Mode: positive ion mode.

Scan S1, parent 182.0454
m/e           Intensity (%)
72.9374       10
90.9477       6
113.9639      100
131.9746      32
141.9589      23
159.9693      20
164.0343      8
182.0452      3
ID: No annotation. RT 1.4 min.

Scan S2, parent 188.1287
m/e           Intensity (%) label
69.0703       3
82.0654       3
83.0858       3
93.0700       3
95.0856       6             C7H11+ (loss of C2H7NO3)
96.0445       5             C5H6NO+ (loss of C4H12O2)
96.0808       3
110.0603      9             C6H8NO+ (loss of C3H10O2)
110.0966      43            C7H12N+ (loss of C2H6O3)
111.1001      4
138.0918      100           C8H12NO+ (loss of CH6O2)
139.0951      9
140.1074      14            C8H14NO+ (loss of CH4O2)
156.1021      37            C8H14NO2+ (loss of CH4O)
157.1054      3
170.1178      50            C9H16NO2+ (loss of H2O)
171.1212      5
ID: The ion is C9H18NO3+. RT 2.5 min.

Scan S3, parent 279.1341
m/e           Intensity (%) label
70.0655       13            C4H8N+ pyrrolinium (proline/pyrrolidine immonium)
81.0338       3
114.0553      3             C5H8NO2+ from *N1CCCC1C(=O)O
116.0708      99            C5H10NO2+ from *N1CCCC1C(=O)O
117.0744      4
119.0497      5             C8H7O+
136.0761      100           C8H10NO+ tyrosine immonium
137.0799      6
147.0446      3             C9H7O2+
149.0236      9             C8H5O3+
222.0768      4
262.1077      4             C14H16NO4+ (loss of NH3)
279.1343      20            precursor
ID: tyrosyl-proline, C14H18N2O4, [M+H]+, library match (level 2). SMILES NC(Cc1ccc(O)cc1)C(=O)N1CCCC1C(=O)O. RT 0.6 min.

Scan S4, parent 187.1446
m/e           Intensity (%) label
55.9349       10
72.0447       7             C3H6NO+
72.0811       5
84.0446       4
86.0966       70            C5H12N+
90.9477       5
105.9350      8
116.9520      3
118.9430      3
118.9677      4
119.9755      9
123.9457      8
128.1073      82            C7H14NO+ from *CCCCCNC(C)=O
128.9510      11
129.1107      7
142.0323      8
145.1339      100           C7H17N2O+ (loss of C2H2O)
146.1372      7
163.9404      14
169.1340      3             C9H17N2O+ (loss of H2O)
181.9511      6
187.1446      31            precursor
ID: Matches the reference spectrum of N-(5-acetamidopentyl)acetamide. Formula C9H18N2O2, ion [M+H]+, structure CC(=O)NCCCCCNC(C)=O. RT 0.7 min.

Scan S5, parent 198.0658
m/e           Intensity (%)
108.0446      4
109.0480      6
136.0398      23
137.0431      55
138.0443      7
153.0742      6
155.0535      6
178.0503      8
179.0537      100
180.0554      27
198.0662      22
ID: Not annotated. RT 1.9 min.

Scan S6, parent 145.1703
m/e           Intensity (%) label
55.0548       4             C4H7+ (loss of C4H14N2)
71.0495       6
72.0811       14            C4H10N+ (loss of C4H11N)
81.0702       4
84.0810       9
84.9598       15
85.9632       5
86.0966       5             C5H12N+ (loss of C3H9N)
97.0078       5
99.0442       9
100.0758      11
100.1122      100           C6H14N+ (loss of C2H7N)
101.0599      6
101.1156      11
115.1188      5
118.9678      8
121.9666      21
122.0195      55
123.9649      9
128.0197      6
128.0711      4
145.1707      4             precursor
ID: Likely formula C8H20N2 ([M+H]+, ion C8H21N2+). Class: Organonitrogen compounds. RT 1.3 min.

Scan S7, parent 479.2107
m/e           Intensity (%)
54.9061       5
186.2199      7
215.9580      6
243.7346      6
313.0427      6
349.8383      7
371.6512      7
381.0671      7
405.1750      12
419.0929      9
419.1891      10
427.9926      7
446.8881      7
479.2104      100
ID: No annotation. RT 2.5 min.

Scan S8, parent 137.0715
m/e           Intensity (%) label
55.9349       9
56.9653       6
67.0546       3             C5H7+ (loss of C2H2N2O)
79.0544       3             C6H7+ (loss of CH2N2O)
80.0495       4             C5H6N+ (loss of C2H3NO)
81.0701       7             C6H9+ (loss of CN2O)
82.0653       7             C5H8N+ (loss of C2HNO)
90.9478       3
91.0543       12
93.0699       5
95.0605       44            C5H7N2+ (loss of C2H2O)
95.0856       5
96.0444       20            C5H6NO+ (loss of C2H3N)
108.0446      6             C6H6NO+ (loss of CH3N)
109.0650      5
110.0603      11            C6H8NO+ (loss of HCN)
111.0555      4             C5H7N2O+ (loss of C2H2)
113.9639      9
114.9715      3
120.0447      5             C7H6NO+ (loss of NH3)
128.9510      13
137.0714      100           precursor
ID: The ion is C7H9N2O+. RT 2.1 min.

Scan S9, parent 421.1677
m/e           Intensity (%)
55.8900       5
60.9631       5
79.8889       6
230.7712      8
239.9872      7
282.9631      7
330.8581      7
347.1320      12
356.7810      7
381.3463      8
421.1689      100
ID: No confident match or formula. RT 0.7 min.

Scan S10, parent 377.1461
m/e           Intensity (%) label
57.0340       4             C3H5O+
69.0339       9             C4H5O+
73.0287       3             C3H5O2+
81.0339       4             C5H5O+
86.0965       5
88.9180       3
99.0443       9             C5H7O2+
122.9829      4
126.9841      3
151.8056      3
202.2530      4
243.0880      100           C12H11N4O2+
244.0912      9
359.1347      4             C17H19N4O5+ (loss of H2O)
377.1461      90            precursor
ID: [M+H]+ of C17H20N4O6. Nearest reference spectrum Riboflavin, Cc1cc2nc3c(=O)[nH]c(=O)nc-3n(CC(O)C(O)C(O)CO)c2cc1C; the fit is partial, so an isomer is as likely. RT 2.4 min.

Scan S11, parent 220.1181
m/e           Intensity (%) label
59.0496       3             C3H7O+
60.0449       7
72.0447       8             C3H6NO+
85.0649       6             C5H9O+
86.0966       5             C5H12N+
90.0550       100           C3H8NO2+
90.9766       3
91.0583       3
95.0491       4             C6H7O+
98.0238       6             C4H4NO2+
103.0755      7             C5H11O2+ from *C(O)C(C)(C)CO
113.0599      4             C6H9O2+
116.0345      19            C4H6NO3+ from *C(=O)NCCC(=O)O
124.0760      13            C7H10NO+ (loss of C2H8O4)
132.1024      5
142.0867      6             C7H12NO2+ (loss of C2H6O3)
175.0870      4
184.0972      23            C9H14NO3+ (loss of 2 H2O)
202.0503      3
202.1079      29            C9H16NO4+ (loss of H2O)
203.1118      4
220.1181      35            precursor
ID: Neutral formula C9H17NO5 ([M+H]+); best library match pantothenic acid, SMILES CC(C)(CO)C(O)C(=O)NCCC(=O)O. RT 0.6 min.

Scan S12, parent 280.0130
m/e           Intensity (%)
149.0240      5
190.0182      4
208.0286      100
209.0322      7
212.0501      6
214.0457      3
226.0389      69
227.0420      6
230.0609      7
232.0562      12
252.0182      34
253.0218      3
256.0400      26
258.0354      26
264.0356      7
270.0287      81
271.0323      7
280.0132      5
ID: No confident match or formula. RT 2.0 min.

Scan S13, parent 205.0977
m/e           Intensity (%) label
118.0654      7             C8H8N+ (loss of C3H5NO2)
132.0812      4             C9H10N+ (loss of C2H3NO2)
144.0812      12            C10H10N+ (loss of CH3NO2)
146.0604      82            C9H8NO+ (loss of C2H5NO)
147.0637      7
159.0919      8             C10H11N2+ (loss of CH2O2)
170.0603      3             C11H8NO+ (loss of H2O + NH3)
188.0711      100           C11H10NO2+ (loss of NH3)
189.0744      14
ID: [M+H]+ of Tryptophan (C11H12N2O2); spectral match. NC(Cc1c[nH]c2ccccc12)C(=O)O The isomer O=C(O)CNCc1c[nH]c2ccccc12 fits about as well. (Organoheterocyclic compounds > Indoles and derivatives). RT 1.0 min.

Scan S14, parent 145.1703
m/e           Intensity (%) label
55.0548       7             C4H7+ (loss of C4H14N2)
71.0495       7
72.0811       20            C4H10N+ (loss of C4H11N)
84.0809       19
84.9599       12
86.0966       25            C5H12N+ (loss of C3H9N)
99.0442       8
100.0758      9
100.1122      100           C6H14N+ (loss of C2H7N)
101.0598      6
101.1156      8
103.9556      5
115.1189      5
118.0653      6
118.9677      6
121.9665      22
122.0196      53
123.9649      9
128.0196      9
128.1073      19
130.0866      11
145.1703      6             precursor
ID: Likely formula C8H20N2 ([M+H]+, ion C8H21N2+). Class: Organonitrogen compounds. RT 0.7 min.

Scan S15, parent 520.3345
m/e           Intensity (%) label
87.0442       9             C4H7O2+
89.0598       100           C4H9O2+ from *CCOCCO
90.0631       5
133.0863      59            C6H13O3+ from *CCOCCOCCO
134.0896      4
177.1125      12            C8H17O4+ from *CCOCCOCCOCCO
ID: undecaethylene glycol, C22H46O12, [M+NH4]+, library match (level 2). SMILES OCCOCCOCCOCCOCCOCCOCCOCCOCCOCCOCCO. RT 2.7 min.

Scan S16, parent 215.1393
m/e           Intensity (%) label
70.0655       27            C4H8N+ pyrrolinium (proline/pyrrolidine immonium)
72.0811       53            C4H10N+ valine immonium
84.0809       4             C5H10N+
116.0709      100           C5H10NO2+ from *N1CCCC1C(=O)O
117.0741      5
128.9512      3
130.0502      3
152.0708      4
198.0768      6
215.1390      17            precursor
ID: Neutral formula C10H18N2O3 ([M+H]+); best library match Valylproline, SMILES CC(C)C(N)C(=O)N1CCCC1C(=O)O. A positional isomer or stereoisomer could give the same spectrum. (Carboxylic acids and derivatives). RT 0.4 min.

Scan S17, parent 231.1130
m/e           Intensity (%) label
74.0240       5             C2H4NO2+
102.0550      4             C4H8NO2+
130.0656      17            C9H8N+ indolylmethyl (quinolinium)
144.0811      7             C10H10N+ (loss of C3H5NO2)
146.0604      13            C9H8NO+ (loss of C4H7NO)
154.0653      6             C11H8N+ (loss of C2H7NO2)
158.0966      100           C11H12N+ (loss of C2H3NO2)
159.0999      12
168.0811      16            C12H10N+ (loss of CH5NO2)
188.0711      34            C11H10NO2+ (loss of C2H5N)
189.0742      4
214.0867      31            C13H12NO2+ (loss of NH3)
215.0901      6
231.1129      20            precursor
ID: Level 2: Tetrahydroharman-3-carboxylic acid | C13H14N2O2 | [M+H]+ | CC1NC(C(=O)O)Cc2c1[nH]c1ccccc21. Class: Harmala alkaloids. RT 2.1 min.

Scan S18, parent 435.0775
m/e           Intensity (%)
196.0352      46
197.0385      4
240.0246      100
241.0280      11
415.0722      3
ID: Unknown. RT 1.9 min.

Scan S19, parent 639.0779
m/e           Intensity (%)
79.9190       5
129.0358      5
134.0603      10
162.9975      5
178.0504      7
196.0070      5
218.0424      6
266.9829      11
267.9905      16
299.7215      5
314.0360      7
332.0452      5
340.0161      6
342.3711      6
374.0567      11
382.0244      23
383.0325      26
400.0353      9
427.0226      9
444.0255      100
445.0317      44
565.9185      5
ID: Unassigned. RT 1.9 min.

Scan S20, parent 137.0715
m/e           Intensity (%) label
55.9349       9
81.0701       9             C6H9+ (loss of CN2O)
82.0653       7             C5H8N+ (loss of C2HNO)
91.0543       18
93.0699       3
94.0652       3             C6H8N+ (loss of HNCO)
95.0605       39            C5H7N2+ (loss of C2H2O)
95.0858       3
96.0446       16            C5H6NO+ (loss of C2H3N)
108.0443      4             C6H6NO+ (loss of CH3N)
109.0650      5
109.0760      3             C6H9N2+ (loss of CO)
110.0603      14            C6H8NO+ (loss of HCN)
110.0967      3
111.0554      4             C5H7N2O+ (loss of C2H2)
113.9640      8
114.9715      7
115.9702      2
120.0448      8             C7H6NO+ (loss of NH3)
120.1586      3
128.9509      15
137.0714      100           precursor
ID: The ion is C7H9N2O+. RT 1.6 min.

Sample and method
Source: Homo sapiens
Acquired on: Q Exactive
Preparation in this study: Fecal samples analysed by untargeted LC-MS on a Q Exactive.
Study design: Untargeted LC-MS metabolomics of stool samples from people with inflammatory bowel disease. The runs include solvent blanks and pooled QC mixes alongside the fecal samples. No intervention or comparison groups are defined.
Clinical group: inflammatory bowel disease
Material: feces
Title: IBD Stool Samples Metabolomics
